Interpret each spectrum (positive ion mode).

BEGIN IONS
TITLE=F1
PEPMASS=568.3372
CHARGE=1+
86.098 7
104.107 17 C5H14NO+
115.038 7 C5H7O3+
130.021 8
136.920 8
142.028 7
157.052 8
167.175 8
183.967 7
184.072 100 C9H12O4+•
195.009 9
236.155 11
249.113 7
257.163 10
273.098 10
281.107 7
311.256 12
363.246 11
410.318 7
427.296 8 C24H44O4P+
453.204 8 C23H34O7P+
461.023 13
471.197 7
489.303 8
549.400 10
551.335 7
565.363 13
568.335 88 precursor
END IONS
lysophosphatidylcholine; LPC 22:6; C30H50NO7P; [M+H]+. Retention 7.3 min.

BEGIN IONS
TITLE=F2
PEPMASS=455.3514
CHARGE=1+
95.086 16 C7H11+
107.085 10 C8H11+
123.121 9
133.103 9
135.117 11 C10H15+
147.118 12
149.130 7
159.119 8
161.132 7 C12H17+
163.147 8 C12H19+
175.147 8
177.166 11
185.132 7 C14H17+
189.164 10 C14H21+
193.158 8 C13H21O+
201.162 9
225.165 10
255.214 6
261.184 42 C17H25O2+
262.188 7
289.217 15 C19H29O2+
290.217 11
301.221 6
407.330 7 C29H43O+
419.330 19 C30H43O+
437.342 48 C30H45O2+
438.348 11 C30H46O2+•
455.351 100 precursor
END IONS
Ion formula C30H47O3+; adduct and structure open. Class: Prenol lipids. Retention 7.0 min.

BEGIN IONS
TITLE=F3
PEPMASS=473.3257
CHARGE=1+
107.087 15
121.102 17 C9H13+
133.099 9
135.118 12
145.098 10
149.096 9 C10H13O+
149.132 21 C11H17+
161.133 19 C12H17+
173.133 14 C13H17+
175.111 9 C12H15O+
175.146 26
177.163 32 C13H21+
187.151 11
189.165 12
193.159 68 C13H21O+
205.151 8
207.176 12
217.161 10
233.154 13 C15H21O2+
299.258 17 C18H35O3+
381.312 8
391.296 21
392.301 8
409.311 55 C28H41O2+
410.303 17 C24H42O5+•
427.323 31
453.297 8
473.325 100 precursor
END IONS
Ion C29H45O5+, likely [M+H]+ of C29H44O5; structure open. Retention 7.2 min.

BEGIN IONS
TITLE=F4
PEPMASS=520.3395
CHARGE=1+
86.096 2 C5H12N+
104.107 16 C5H14NO+
124.999 4 C2H6O4P+
184.073 51 C5H15NO4P+
185.076 3
258.109 2
502.329 3 C26H49NO6P+
520.339 100 precursor
END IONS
Lipid: LPC 18:2 (C26H50NO7P, [M+H]+). Retention 7.2 min.

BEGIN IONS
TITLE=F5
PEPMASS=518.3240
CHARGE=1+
104.107 48 C5H14NO+
105.111 12
147.079 7
153.067 7 C5H14O3P+
172.970 6
184.008 6
184.073 100 C5H15NO4P+
199.132 9 C11H19O3+
252.241 7
252.280 10
265.274 12
271.940 13
282.271 7
301.311 6
336.252 7 C20H34NO3+
371.261 7
467.291 7
473.289 7
478.261 7
480.230 7
501.301 26
502.301 14
502.358 7
515.230 11
515.281 11
515.350 7
516.512 7
518.322 82 precursor
END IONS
[M+H]+ of LPC 18:3, C26H48NO7P (rule-based lipid annotation). Retention 6.8 min.

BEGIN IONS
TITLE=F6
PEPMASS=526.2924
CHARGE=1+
117.067 8
123.114 9
126.128 9 C8H16N+
133.100 20 C10H13+
142.028 12
154.942 15
161.134 8
167.144 8
184.074 11
213.103 10
216.069 8
273.225 11
305.244 8
311.242 13
337.279 10
343.848 8
385.275 25
386.278 10
393.749 11
411.174 9
450.850 8
467.210 9
497.217 8
502.350 9
508.280 30 C27H43NO6P+
516.365 10
523.349 43
526.292 100 precursor
END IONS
Formula only (level 4): ion C27H45NO7P+; adduct uncertain. Retention 7.2 min.

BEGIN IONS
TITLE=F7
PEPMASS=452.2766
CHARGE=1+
97.104 15
107.086 10
109.021 9
135.080 10 C9H11O+
140.073 18
147.111 10
149.132 9 C11H17+
173.019 10
177.093 10
181.027 13
191.141 18
195.143 17
219.214 12
231.133 12
244.957 13
282.289 15
285.245 12 C20H31N+•
306.967 10
311.256 100
312.264 43
313.231 10
363.294 12
368.274 11
401.307 14
422.742 12
434.262 22
450.120 10
452.277 64 precursor
END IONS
lysophosphatidylethanolamine; LPE 16:1; C21H42NO7P; [M+H]+. Retention 6.9 min.

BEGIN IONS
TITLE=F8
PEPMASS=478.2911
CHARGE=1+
95.085 5 C7H11+
98.978 5
104.016 3
121.101 5 C9H13+
135.119 3
145.099 4
146.056 3
149.095 3
150.097 3
151.083 4
163.151 3
191.136 3
203.177 3
245.226 5 C18H29+
306.278 11 C20H36NO+
319.267 3
337.275 94
338.277 13
340.289 3
411.016 3
417.249 7
436.866 3
441.336 4
458.352 3
460.281 32 C23H43NO6P+
461.286 4
475.302 4
478.293 100 precursor
END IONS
lysophosphatidylethanolamine; LPE 18:2; C23H44NO7P; [M+H]+. Retention 7.1 min.

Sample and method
Species: Mus musculus
Mass spectrometer: Bruker impact HD (Q-TOF)
Run details: time: embryonic day 15.5
Dataset: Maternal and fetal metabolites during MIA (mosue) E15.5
Tags: pregnancy, microbiome, fetomaternal, E15.5
